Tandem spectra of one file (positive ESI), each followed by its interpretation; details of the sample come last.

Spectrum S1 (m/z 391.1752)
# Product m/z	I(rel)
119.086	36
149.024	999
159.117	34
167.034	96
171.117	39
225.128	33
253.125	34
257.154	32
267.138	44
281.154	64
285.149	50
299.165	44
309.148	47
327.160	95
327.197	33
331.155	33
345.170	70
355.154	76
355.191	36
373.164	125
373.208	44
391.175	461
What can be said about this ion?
Ion formula C21H27O7+; adduct and structure open. Retention time: 6.6 min.
Annotated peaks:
149.024: C8H5O3+
167.034: C8H7O4+
267.138: C18H19O2+
281.154: C19H21O2+
285.149: C18H21O3+
299.165: C19H23O3+ (loss of C2H4O4)
309.148: C20H21O3+ (loss of CH6O4)
327.160: C20H23O4+ (loss of CH2O2 + H2O)
345.170: C20H25O5+ (loss of CH2O2)
355.154: C21H23O5+ (loss of 2 H2O)
373.164: C21H25O6+ (loss of H2O)
391.175: C21H27O7+ (precursor)

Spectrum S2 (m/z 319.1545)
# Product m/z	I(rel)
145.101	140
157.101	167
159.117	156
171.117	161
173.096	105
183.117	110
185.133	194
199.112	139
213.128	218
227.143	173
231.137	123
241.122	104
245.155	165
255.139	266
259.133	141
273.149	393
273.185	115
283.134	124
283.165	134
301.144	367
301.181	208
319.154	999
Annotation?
Ion formula C18H23O5+; adduct and structure open. Retention time: 6.6 min.
Annotated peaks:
145.101: C11H13+
157.101: C12H13+
159.117: C12H15+
171.117: C13H15+
173.096: C12H13O+
183.117: C14H15+
185.133: C14H17+
199.112: C14H15O+
213.128: C15H17O+
227.143: C16H19O+ (loss of C2H4O4)
231.137: C15H19O2+ (loss of C3H4O3)
241.122: C16H17O2+ (loss of C2H6O3)
245.155: C16H21O2+ (loss of C2H2O3)
255.139: C17H19O2+ (loss of CH2O2 + H2O)
259.133: C16H19O3+ (loss of C2H4O2)
273.149: C17H21O3+ (loss of CH2O2)
283.134: C18H19O3+ (loss of 2 H2O)
301.144: C18H21O4+ (loss of H2O)
319.154: C18H23O5+ (precursor)

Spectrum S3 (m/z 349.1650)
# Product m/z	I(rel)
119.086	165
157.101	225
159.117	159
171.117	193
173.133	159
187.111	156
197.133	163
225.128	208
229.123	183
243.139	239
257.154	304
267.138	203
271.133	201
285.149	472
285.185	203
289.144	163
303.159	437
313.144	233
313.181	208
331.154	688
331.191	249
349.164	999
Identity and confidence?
Likely formula C19H24O6 ([M+H]+, ion C19H25O6+). Retention time: 6.6 min.
Annotated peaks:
119.086: C9H11+
157.101: C12H13+
159.117: C12H15+
171.117: C13H15+
173.133: C13H17+
187.111: C13H15O+
197.133: C15H17+
225.128: C16H17O+
229.123: C15H17O2+
243.139: C16H19O2+
257.154: C17H21O2+ (loss of C2H4O4)
267.138: C18H19O2+ (loss of CH6O4)
271.133: C17H19O3+ (loss of C2H6O3)
285.149: C18H21O3+ (loss of CH2O2 + H2O)
289.144: C17H21O4+ (loss of C2H4O2)
303.159: C18H23O4+ (loss of CH2O2)
313.144: C19H21O4+ (loss of 2 H2O)
331.154: C19H23O5+ (loss of H2O)
349.164: C19H25O6+ (precursor)

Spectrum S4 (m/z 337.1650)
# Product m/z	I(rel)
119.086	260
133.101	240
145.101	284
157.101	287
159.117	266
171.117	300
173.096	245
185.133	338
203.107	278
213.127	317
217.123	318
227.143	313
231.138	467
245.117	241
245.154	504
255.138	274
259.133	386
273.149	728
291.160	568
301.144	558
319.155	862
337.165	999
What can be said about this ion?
Likely formula C18H24O6 ([M+H]+, ion C18H25O6+). Retention time: 6.6 min.
Annotated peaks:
119.086: C9H11+
133.101: C10H13+
145.101: C11H13+
157.101: C12H13+
159.117: C12H15+
171.117: C13H15+
173.096: C12H13O+
185.133: C14H17+
203.107: C13H15O2+
213.127: C15H17O+
217.123: C14H17O2+
227.143: C16H19O+
231.138: C15H19O2+
245.117: C15H17O3+ (loss of C3H8O3)
245.154: C16H21O2+ (loss of C2H4O4)
255.138: C17H19O2+ (loss of CH6O4)
259.133: C16H19O3+ (loss of C2H6O3)
273.149: C17H21O3+ (loss of CH2O2 + H2O)
291.160: C17H23O4+ (loss of CH2O2)
301.144: C18H21O4+ (loss of 2 H2O)
319.155: C18H23O5+ (loss of H2O)
337.165: C18H25O6+ (precursor)

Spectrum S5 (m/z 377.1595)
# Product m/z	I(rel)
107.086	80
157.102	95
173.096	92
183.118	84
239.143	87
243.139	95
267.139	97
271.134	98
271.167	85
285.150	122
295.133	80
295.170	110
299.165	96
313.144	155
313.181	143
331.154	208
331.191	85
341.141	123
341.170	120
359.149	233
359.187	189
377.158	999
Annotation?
Ion formula C20H25O7+; adduct and structure open. Retention time: 6.6 min.
Annotated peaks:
107.086: C8H11+
157.102: C12H13+
173.096: C12H13O+
183.118: C14H15+
239.143: C17H19O+
243.139: C16H19O2+
267.139: C18H19O2+
271.134: C17H19O3+
285.150: C18H21O3+ (loss of C2H4O4)
295.133: C19H19O3+ (loss of CH6O4)
299.165: C19H23O3+ (loss of CH2O4)
313.144: C19H21O4+ (loss of CH2O2 + H2O)
331.154: C19H23O5+ (loss of CH2O2)
359.149: C20H23O6+ (loss of H2O)
377.158: C20H25O7+ (precursor)

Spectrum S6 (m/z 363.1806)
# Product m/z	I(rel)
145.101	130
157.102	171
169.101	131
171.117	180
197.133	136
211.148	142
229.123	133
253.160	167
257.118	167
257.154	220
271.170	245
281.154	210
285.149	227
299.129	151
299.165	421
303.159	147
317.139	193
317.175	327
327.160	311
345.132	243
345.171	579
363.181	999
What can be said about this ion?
Likely formula C20H26O6 ([M+H]+, ion C20H27O6+). Retention time: 6.6 min.
Annotated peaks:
145.101: C11H13+
157.102: C12H13+
169.101: C13H13+
171.117: C13H15+
197.133: C15H17+
211.148: C16H19+
229.123: C15H17O2+
253.160: C18H21O+
257.118: C16H17O3+
257.154: C17H21O2+
271.170: C18H23O2+ (loss of C2H4O4)
281.154: C19H21O2+ (loss of CH6O4)
285.149: C18H21O3+ (loss of C2H6O3)
299.129: C18H19O4+ (loss of C2H8O2)
299.165: C19H23O3+ (loss of CH2O2 + H2O)
303.159: C18H23O4+ (loss of C2H4O2)
317.139: C18H21O5+ (loss of C2H6O)
317.175: C19H25O4+ (loss of CH2O2)
327.160: C20H23O4+ (loss of 2 H2O)
345.171: C20H25O5+ (loss of H2O)
363.181: C20H27O6+ (precursor)

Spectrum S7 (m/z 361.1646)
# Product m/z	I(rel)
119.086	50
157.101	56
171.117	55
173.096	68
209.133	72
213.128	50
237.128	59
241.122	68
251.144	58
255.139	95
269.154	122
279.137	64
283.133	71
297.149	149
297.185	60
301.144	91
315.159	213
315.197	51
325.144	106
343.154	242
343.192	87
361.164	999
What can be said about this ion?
Ion formula C20H25O6+; adduct and structure open. Retention time: 6.7 min.
Annotated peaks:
119.086: C9H11+
157.101: C12H13+
171.117: C13H15+
173.096: C12H13O+
209.133: C16H17+
213.128: C15H17O+
237.128: C17H17O+
241.122: C16H17O2+
251.144: C18H19O+
255.139: C17H19O2+
269.154: C18H21O2+ (loss of C2H4O4)
279.137: C19H19O2+ (loss of CH6O4)
283.133: C18H19O3+ (loss of C2H6O3)
297.149: C19H21O3+ (loss of CH2O2 + H2O)
301.144: C18H21O4+ (loss of C2H4O2)
315.159: C19H23O4+ (loss of CH2O2)
325.144: C20H21O4+ (loss of 2 H2O)
343.154: C20H23O5+ (loss of H2O)
361.164: C20H25O6+ (precursor)

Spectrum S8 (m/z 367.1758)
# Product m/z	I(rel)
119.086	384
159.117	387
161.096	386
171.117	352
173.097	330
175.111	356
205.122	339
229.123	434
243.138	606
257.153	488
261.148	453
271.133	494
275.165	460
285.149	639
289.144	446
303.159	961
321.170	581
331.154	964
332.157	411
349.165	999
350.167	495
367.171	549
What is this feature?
Likely formula C19H26O7 ([M+H]+, ion C19H27O7+). Retention time: 6.7 min.
Annotated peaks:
119.086: C9H11+
159.117: C12H15+
161.096: C11H13O+
171.117: C13H15+
173.097: C12H13O+
175.111: C12H15O+
205.122: C13H17O2+
229.123: C15H17O2+
243.138: C16H19O2+
257.153: C17H21O2+
261.148: C16H21O3+
271.133: C17H19O3+ (loss of C2H8O4)
275.165: C17H23O3+ (loss of C2H4O4)
285.149: C18H21O3+ (loss of CH6O4)
289.144: C17H21O4+ (loss of C2H6O3)
303.159: C18H23O4+ (loss of CH2O2 + H2O)
321.170: C18H25O5+ (loss of CH2O2)
331.154: C19H23O5+ (loss of 2 H2O)
349.165: C19H25O6+ (loss of H2O)

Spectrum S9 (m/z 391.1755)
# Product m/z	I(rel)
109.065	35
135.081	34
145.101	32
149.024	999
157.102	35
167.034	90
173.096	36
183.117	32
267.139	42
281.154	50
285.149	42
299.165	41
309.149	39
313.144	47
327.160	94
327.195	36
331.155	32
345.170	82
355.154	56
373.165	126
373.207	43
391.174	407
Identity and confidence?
Ion formula C21H27O7+; adduct and structure open. Retention time: 6.7 min.
Annotated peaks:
149.024: C8H5O3+
167.034: C8H7O4+
267.139: C18H19O2+
281.154: C19H21O2+
285.149: C18H21O3+
299.165: C19H23O3+ (loss of C2H4O4)
313.144: C19H21O4+ (loss of C2H6O3)
327.160: C20H23O4+ (loss of CH2O2 + H2O)
345.170: C20H25O5+ (loss of CH2O2)
355.154: C21H23O5+ (loss of 2 H2O)
373.165: C21H25O6+ (loss of H2O)
391.174: C21H27O7+ (precursor)

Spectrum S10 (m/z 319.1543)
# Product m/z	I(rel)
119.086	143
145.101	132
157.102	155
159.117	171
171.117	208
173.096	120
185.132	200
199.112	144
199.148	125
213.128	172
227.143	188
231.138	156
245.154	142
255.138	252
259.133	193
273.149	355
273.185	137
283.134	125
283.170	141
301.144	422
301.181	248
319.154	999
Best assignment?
Ion formula C18H23O5+; adduct and structure open. Retention time: 6.7 min.
Annotated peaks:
119.086: C9H11+
145.101: C11H13+
157.102: C12H13+
159.117: C12H15+
171.117: C13H15+
173.096: C12H13O+
185.132: C14H17+
199.112: C14H15O+
199.148: C15H19+
213.128: C15H17O+
227.143: C16H19O+ (loss of C2H4O4)
231.138: C15H19O2+ (loss of C3H4O3)
245.154: C16H21O2+ (loss of C2H2O3)
255.138: C17H19O2+ (loss of CH2O2 + H2O)
259.133: C16H19O3+ (loss of C2H4O2)
273.149: C17H21O3+ (loss of CH2O2)
283.134: C18H19O3+ (loss of 2 H2O)
301.144: C18H21O4+ (loss of H2O)
319.154: C18H23O5+ (precursor)

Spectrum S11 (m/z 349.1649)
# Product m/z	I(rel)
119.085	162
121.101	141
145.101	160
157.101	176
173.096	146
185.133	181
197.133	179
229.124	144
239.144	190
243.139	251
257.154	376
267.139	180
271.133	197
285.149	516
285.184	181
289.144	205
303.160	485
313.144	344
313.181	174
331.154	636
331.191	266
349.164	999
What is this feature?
Ion formula C19H25O6+; adduct and structure open. Retention time: 6.7 min.
Annotated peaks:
119.085: C9H11+
121.101: C9H13+
145.101: C11H13+
157.101: C12H13+
173.096: C12H13O+
185.133: C14H17+
197.133: C15H17+
239.144: C17H19O+
243.139: C16H19O2+
257.154: C17H21O2+ (loss of C2H4O4)
267.139: C18H19O2+ (loss of CH6O4)
271.133: C17H19O3+ (loss of C2H6O3)
285.149: C18H21O3+ (loss of CH2O2 + H2O)
289.144: C17H21O4+ (loss of C2H4O2)
303.160: C18H23O4+ (loss of CH2O2)
313.144: C19H21O4+ (loss of 2 H2O)
331.154: C19H23O5+ (loss of H2O)
349.164: C19H25O6+ (precursor)

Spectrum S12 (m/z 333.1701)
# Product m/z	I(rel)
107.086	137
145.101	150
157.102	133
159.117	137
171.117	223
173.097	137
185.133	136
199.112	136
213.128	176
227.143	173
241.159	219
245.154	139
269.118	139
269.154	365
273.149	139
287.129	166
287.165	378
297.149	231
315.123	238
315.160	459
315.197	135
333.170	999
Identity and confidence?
Ion formula C19H25O5+; adduct and structure open. Retention time: 6.7 min.
Annotated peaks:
107.086: C8H11+
145.101: C11H13+
157.102: C12H13+
159.117: C12H15+
171.117: C13H15+
173.097: C12H13O+
185.133: C14H17+
199.112: C14H15O+
213.128: C15H17O+
227.143: C16H19O+
241.159: C17H21O+ (loss of C2H4O4)
245.154: C16H21O2+ (loss of C3H4O3)
269.118: C17H17O3+ (loss of C2H8O2)
269.154: C18H21O2+ (loss of CH2O2 + H2O)
273.149: C17H21O3+ (loss of C2H4O2)
287.165: C18H23O3+ (loss of CH2O2)
297.149: C19H21O3+ (loss of 2 H2O)
315.160: C19H23O4+ (loss of H2O)
333.170: C19H25O5+ (precursor)

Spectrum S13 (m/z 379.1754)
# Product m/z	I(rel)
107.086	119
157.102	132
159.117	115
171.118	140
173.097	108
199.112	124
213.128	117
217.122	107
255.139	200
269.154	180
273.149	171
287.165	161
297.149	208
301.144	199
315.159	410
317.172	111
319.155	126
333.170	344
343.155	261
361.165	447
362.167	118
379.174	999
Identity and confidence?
Ion formula C20H27O7+; adduct and structure open. Retention time: 6.7 min.
Annotated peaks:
107.086: C8H11+
157.102: C12H13+
159.117: C12H15+
171.118: C13H15+
173.097: C12H13O+
199.112: C14H15O+
213.128: C15H17O+
217.122: C14H17O2+
255.139: C17H19O2+
269.154: C18H21O2+
273.149: C17H21O3+
287.165: C18H23O3+ (loss of C2H4O4)
297.149: C19H21O3+ (loss of CH6O4)
301.144: C18H21O4+ (loss of C2H6O3)
315.159: C19H23O4+ (loss of CH2O2 + H2O)
319.155: C18H23O5+ (loss of C2H4O2)
333.170: C19H25O5+ (loss of CH2O2)
343.155: C20H23O5+ (loss of 2 H2O)
361.165: C20H25O6+ (loss of H2O)
379.174: C20H27O7+ (precursor)

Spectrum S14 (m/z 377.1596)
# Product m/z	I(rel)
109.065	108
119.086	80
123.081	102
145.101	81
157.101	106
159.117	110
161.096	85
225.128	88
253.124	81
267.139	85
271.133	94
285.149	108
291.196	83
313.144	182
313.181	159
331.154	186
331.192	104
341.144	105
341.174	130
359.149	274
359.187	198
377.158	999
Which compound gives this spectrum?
Ion formula C20H25O7+; adduct and structure open. Retention time: 6.7 min.
Annotated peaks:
109.065: C7H9O+
119.086: C9H11+
123.081: C8H11O+
145.101: C11H13+
157.101: C12H13+
159.117: C12H15+
161.096: C11H13O+
225.128: C16H17O+
267.139: C18H19O2+
271.133: C17H19O3+
285.149: C18H21O3+ (loss of C2H4O4)
313.144: C19H21O4+ (loss of CH2O2 + H2O)
331.154: C19H23O5+ (loss of CH2O2)
359.149: C20H23O6+ (loss of H2O)
377.158: C20H25O7+ (precursor)

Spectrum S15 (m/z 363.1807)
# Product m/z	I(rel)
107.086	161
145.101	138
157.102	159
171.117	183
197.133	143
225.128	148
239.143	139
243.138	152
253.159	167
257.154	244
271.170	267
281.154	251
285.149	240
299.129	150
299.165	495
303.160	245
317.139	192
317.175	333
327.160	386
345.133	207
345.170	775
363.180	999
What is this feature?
Ion formula C20H27O6+; adduct and structure open. Retention time: 6.7 min.
Annotated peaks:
107.086: C8H11+
145.101: C11H13+
157.102: C12H13+
171.117: C13H15+
197.133: C15H17+
225.128: C16H17O+
239.143: C17H19O+
243.138: C16H19O2+
253.159: C18H21O+
257.154: C17H21O2+
271.170: C18H23O2+ (loss of C2H4O4)
281.154: C19H21O2+ (loss of CH6O4)
285.149: C18H21O3+ (loss of C2H6O3)
299.129: C18H19O4+ (loss of C2H8O2)
299.165: C19H23O3+ (loss of CH2O2 + H2O)
303.160: C18H23O4+ (loss of C2H4O2)
317.139: C18H21O5+ (loss of C2H6O)
317.175: C19H25O4+ (loss of CH2O2)
327.160: C20H23O4+ (loss of 2 H2O)
345.170: C20H25O5+ (loss of H2O)
363.180: C20H27O6+ (precursor)

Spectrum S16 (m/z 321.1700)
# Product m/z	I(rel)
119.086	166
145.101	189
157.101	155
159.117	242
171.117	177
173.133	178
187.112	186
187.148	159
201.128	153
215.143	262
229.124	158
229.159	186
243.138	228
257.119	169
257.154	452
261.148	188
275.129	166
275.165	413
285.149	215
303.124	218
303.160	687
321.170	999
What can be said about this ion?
Ion formula C18H25O5+; adduct and structure open. Retention time: 6.7 min.
Annotated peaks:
119.086: C9H11+
145.101: C11H13+
157.101: C12H13+
159.117: C12H15+
171.117: C13H15+
173.133: C13H17+
187.112: C13H15O+
187.148: C14H19+
201.128: C14H17O+
215.143: C15H19O+
229.159: C16H21O+ (loss of C2H4O4)
243.138: C16H19O2+ (loss of C2H6O3)
257.154: C17H21O2+ (loss of CH2O2 + H2O)
261.148: C16H21O3+ (loss of C2H4O2)
275.129: C16H19O4+ (loss of C2H6O)
275.165: C17H23O3+ (loss of CH2O2)
285.149: C18H21O3+ (loss of 2 H2O)
303.160: C18H23O4+ (loss of H2O)
321.170: C18H25O5+ (precursor)

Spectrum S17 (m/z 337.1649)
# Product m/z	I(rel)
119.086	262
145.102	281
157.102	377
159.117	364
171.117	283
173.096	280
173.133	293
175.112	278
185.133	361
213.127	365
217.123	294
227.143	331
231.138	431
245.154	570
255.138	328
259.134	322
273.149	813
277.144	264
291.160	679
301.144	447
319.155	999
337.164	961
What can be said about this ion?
Likely formula C18H24O6 ([M+H]+, ion C18H25O6+). Retention time: 6.8 min.
Annotated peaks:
119.086: C9H11+
145.102: C11H13+
157.102: C12H13+
159.117: C12H15+
171.117: C13H15+
173.096: C12H13O+
173.133: C13H17+
175.112: C12H15O+
185.133: C14H17+
213.127: C15H17O+
217.123: C14H17O2+
227.143: C16H19O+
231.138: C15H19O2+
245.154: C16H21O2+ (loss of C2H4O4)
255.138: C17H19O2+ (loss of CH6O4)
259.134: C16H19O3+ (loss of C2H6O3)
273.149: C17H21O3+ (loss of CH2O2 + H2O)
277.144: C16H21O4+ (loss of C2H4O2)
291.160: C17H23O4+ (loss of CH2O2)
301.144: C18H21O4+ (loss of 2 H2O)
319.155: C18H23O5+ (loss of H2O)
337.164: C18H25O6+ (precursor)

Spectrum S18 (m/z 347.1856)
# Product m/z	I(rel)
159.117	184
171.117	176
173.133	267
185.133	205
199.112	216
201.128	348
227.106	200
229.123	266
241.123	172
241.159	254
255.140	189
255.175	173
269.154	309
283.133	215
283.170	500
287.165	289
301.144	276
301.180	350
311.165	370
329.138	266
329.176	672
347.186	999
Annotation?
Ion formula C20H27O5+; adduct and structure open. Retention time: 6.8 min.
Annotated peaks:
159.117: C12H15+
171.117: C13H15+
173.133: C13H17+
185.133: C14H17+
199.112: C14H15O+
201.128: C14H17O+
227.106: C15H15O2+
229.123: C15H17O2+
241.123: C16H17O2+
241.159: C17H21O+
255.175: C18H23O+ (loss of C2H4O4)
269.154: C18H21O2+ (loss of C2H6O3)
283.133: C18H19O3+ (loss of C2H8O2)
283.170: C19H23O2+ (loss of CH2O2 + H2O)
287.165: C18H23O3+ (loss of C2H4O2)
301.144: C18H21O4+ (loss of C2H6O)
301.180: C19H25O3+ (loss of CH2O2)
311.165: C20H23O3+ (loss of 2 H2O)
329.176: C20H25O4+ (loss of H2O)
347.186: C20H27O5+ (precursor)

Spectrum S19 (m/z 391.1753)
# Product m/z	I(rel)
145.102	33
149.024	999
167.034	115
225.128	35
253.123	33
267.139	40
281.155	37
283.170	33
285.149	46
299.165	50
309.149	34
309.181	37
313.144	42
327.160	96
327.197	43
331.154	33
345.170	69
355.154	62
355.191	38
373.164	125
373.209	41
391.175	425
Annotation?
Likely formula C21H26O7 ([M+H]+, ion C21H27O7+). Retention time: 6.8 min.
Annotated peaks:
149.024: C8H5O3+
167.034: C8H7O4+
285.149: C18H21O3+
299.165: C19H23O3+ (loss of C2H4O4)
313.144: C19H21O4+ (loss of C2H6O3)
327.160: C20H23O4+ (loss of CH2O2 + H2O)
345.170: C20H25O5+ (loss of CH2O2)
355.154: C21H23O5+ (loss of 2 H2O)
391.175: C21H27O7+ (precursor)

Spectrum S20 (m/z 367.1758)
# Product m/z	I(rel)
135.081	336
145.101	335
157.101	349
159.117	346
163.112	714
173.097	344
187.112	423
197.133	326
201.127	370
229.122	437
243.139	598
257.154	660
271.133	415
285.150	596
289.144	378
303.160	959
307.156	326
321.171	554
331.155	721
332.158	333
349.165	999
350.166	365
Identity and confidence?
Likely formula C19H26O7 ([M+H]+, ion C19H27O7+). Retention time: 6.8 min.
Annotated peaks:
135.081: C9H11O+
145.101: C11H13+
157.101: C12H13+
159.117: C12H15+
163.112: C11H15O+
173.097: C12H13O+
187.112: C13H15O+
197.133: C15H17+
201.127: C14H17O+
229.122: C15H17O2+
243.139: C16H19O2+
257.154: C17H21O2+
271.133: C17H19O3+ (loss of C2H8O4)
285.150: C18H21O3+ (loss of CH6O4)
289.144: C17H21O4+ (loss of C2H6O3)
303.160: C18H23O4+ (loss of CH2O2 + H2O)
331.155: C19H23O5+ (loss of 2 H2O)
349.165: C19H25O6+ (loss of H2O)

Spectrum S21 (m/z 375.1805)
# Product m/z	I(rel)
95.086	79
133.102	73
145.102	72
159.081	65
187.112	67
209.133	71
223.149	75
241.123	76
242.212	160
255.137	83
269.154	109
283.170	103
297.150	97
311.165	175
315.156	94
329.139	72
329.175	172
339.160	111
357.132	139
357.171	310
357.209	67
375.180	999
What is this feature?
Ion formula probably C21H27O6+. Retention time: 6.8 min.
Annotated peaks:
95.086: C7H11+
133.102: C10H13+
145.102: C11H13+
159.081: C11H11O+
187.112: C13H15O+
209.133: C16H17+
223.149: C17H19+
241.123: C16H17O2+
255.137: C17H19O2+
269.154: C18H21O2+
283.170: C19H23O2+ (loss of C2H4O4)
311.165: C20H23O3+ (loss of CH2O2 + H2O)
329.139: C19H21O5+ (loss of C2H6O)
329.175: C20H25O4+ (loss of CH2O2)
339.160: C21H23O4+ (loss of 2 H2O)
357.171: C21H25O5+ (loss of H2O)
375.180: C21H27O6+ (precursor)

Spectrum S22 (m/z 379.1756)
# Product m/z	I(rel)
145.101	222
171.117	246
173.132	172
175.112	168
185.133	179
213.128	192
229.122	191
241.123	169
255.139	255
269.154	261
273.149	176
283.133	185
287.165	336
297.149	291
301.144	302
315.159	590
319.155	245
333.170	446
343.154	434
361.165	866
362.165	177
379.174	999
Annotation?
Likely formula C20H26O7 ([M+H]+, ion C20H27O7+). Retention time: 6.8 min.
Annotated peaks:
145.101: C11H13+
171.117: C13H15+
173.132: C13H17+
175.112: C12H15O+
185.133: C14H17+
213.128: C15H17O+
229.122: C15H17O2+
241.123: C16H17O2+
255.139: C17H19O2+
269.154: C18H21O2+
273.149: C17H21O3+
283.133: C18H19O3+ (loss of C2H8O4)
287.165: C18H23O3+ (loss of C2H4O4)
297.149: C19H21O3+ (loss of CH6O4)
301.144: C18H21O4+ (loss of C2H6O3)
315.159: C19H23O4+ (loss of CH2O2 + H2O)
319.155: C18H23O5+ (loss of C2H4O2)
333.170: C19H25O5+ (loss of CH2O2)
343.154: C20H23O5+ (loss of 2 H2O)
361.165: C20H25O6+ (loss of H2O)
379.174: C20H27O7+ (precursor)

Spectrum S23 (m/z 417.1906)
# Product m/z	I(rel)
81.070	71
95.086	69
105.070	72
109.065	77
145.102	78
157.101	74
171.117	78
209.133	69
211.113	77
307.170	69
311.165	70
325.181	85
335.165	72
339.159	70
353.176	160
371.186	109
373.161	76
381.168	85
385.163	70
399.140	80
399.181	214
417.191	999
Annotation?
Likely formula C23H28O7 ([M+H]+, ion C23H29O7+). Retention time: 6.8 min.
Annotated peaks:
81.070: C6H9+
95.086: C7H11+
105.070: C8H9+
109.065: C7H9O+
145.102: C11H13+
157.101: C12H13+
171.117: C13H15+
209.133: C16H17+
307.170: C21H23O2+
311.165: C20H23O3+
325.181: C21H25O3+ (loss of C2H4O4)
335.165: C22H23O3+ (loss of CH6O4)
339.159: C21H23O4+ (loss of C2H6O3)
353.176: C22H25O4+ (loss of CH2O2 + H2O)
371.186: C22H27O5+ (loss of CH2O2)
399.181: C23H27O6+ (loss of H2O)
417.191: C23H29O7+ (precursor)

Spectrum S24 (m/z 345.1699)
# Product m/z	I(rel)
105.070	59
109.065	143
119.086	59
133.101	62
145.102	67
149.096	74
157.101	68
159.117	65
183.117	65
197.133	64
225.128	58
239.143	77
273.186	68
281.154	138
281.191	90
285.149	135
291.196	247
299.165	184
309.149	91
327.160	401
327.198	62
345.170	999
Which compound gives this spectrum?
Ion formula C20H25O5+; adduct and structure open. Retention time: 6.8 min.
Annotated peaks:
105.070: C8H9+
109.065: C7H9O+
119.086: C9H11+
133.101: C10H13+
145.102: C11H13+
149.096: C10H13O+
157.101: C12H13+
159.117: C12H15+
183.117: C14H15+
197.133: C15H17+
225.128: C16H17O+
239.143: C17H19O+
273.186: C18H25O2+ (loss of C2O3)
281.154: C19H21O2+ (loss of CH2O2 + H2O)
285.149: C18H21O3+ (loss of C2H4O2)
299.165: C19H23O3+ (loss of CH2O2)
309.149: C20H21O3+ (loss of 2 H2O)
327.160: C20H23O4+ (loss of H2O)
345.170: C20H25O5+ (precursor)

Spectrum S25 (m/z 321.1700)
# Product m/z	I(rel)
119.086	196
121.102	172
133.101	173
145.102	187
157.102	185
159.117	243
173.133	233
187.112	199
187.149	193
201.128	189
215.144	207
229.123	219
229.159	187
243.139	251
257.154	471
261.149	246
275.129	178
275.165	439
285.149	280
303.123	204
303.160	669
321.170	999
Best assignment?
Ion formula C18H25O5+; adduct and structure open. Retention time: 6.8 min.
Annotated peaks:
119.086: C9H11+
121.102: C9H13+
133.101: C10H13+
145.102: C11H13+
157.102: C12H13+
159.117: C12H15+
173.133: C13H17+
187.112: C13H15O+
187.149: C14H19+
201.128: C14H17O+
215.144: C15H19O+
229.123: C15H17O2+ (loss of C3H8O3)
229.159: C16H21O+ (loss of C2H4O4)
243.139: C16H19O2+ (loss of C2H6O3)
257.154: C17H21O2+ (loss of CH2O2 + H2O)
261.149: C16H21O3+ (loss of C2H4O2)
275.129: C16H19O4+ (loss of C2H6O)
275.165: C17H23O3+ (loss of CH2O2)
285.149: C18H21O3+ (loss of 2 H2O)
303.160: C18H23O4+ (loss of H2O)
321.170: C18H25O5+ (precursor)

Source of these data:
Source given for the study: environmental samples
MS platform: Q Exactive
Study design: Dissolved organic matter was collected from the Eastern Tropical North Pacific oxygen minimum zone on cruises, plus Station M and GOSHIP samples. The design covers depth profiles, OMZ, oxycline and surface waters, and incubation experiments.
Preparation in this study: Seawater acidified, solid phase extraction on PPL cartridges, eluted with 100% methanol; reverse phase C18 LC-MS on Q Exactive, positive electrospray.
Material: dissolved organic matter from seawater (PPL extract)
Extract: solid phase extraction (PPL), methanol
Method: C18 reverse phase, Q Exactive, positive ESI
Project: Lab ETNP 2017 and 2018
Tags: DOM, marine metabolomes
Accession: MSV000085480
